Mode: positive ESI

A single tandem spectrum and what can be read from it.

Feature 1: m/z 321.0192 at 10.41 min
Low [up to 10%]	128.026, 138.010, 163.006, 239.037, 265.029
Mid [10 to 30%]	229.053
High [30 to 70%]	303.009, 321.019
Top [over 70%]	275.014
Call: C15H10Cl2N2O2, seen as [M+H]+. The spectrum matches lorazepam, O=C1Nc2ccc(Cl)cc2C(c2ccccc2Cl)=NC1O (MSI level 2). Alternative with the same formula: O=C1N=C(c2ccccc2Cl)c2cc(Cl)ccc2NC1O. Compound class: Benzodiazepines.
Peak assignments: 321.019 precursor; 303.009 C15H9Cl2N2O+; 275.014 C14H9Cl2N2+; 265.029 C13H11Cl2N2+; 229.053 C13H10ClN2+; 163.006 C8H4ClN2+; 138.010 C7H5ClN+; 128.026 C6H7ClN+
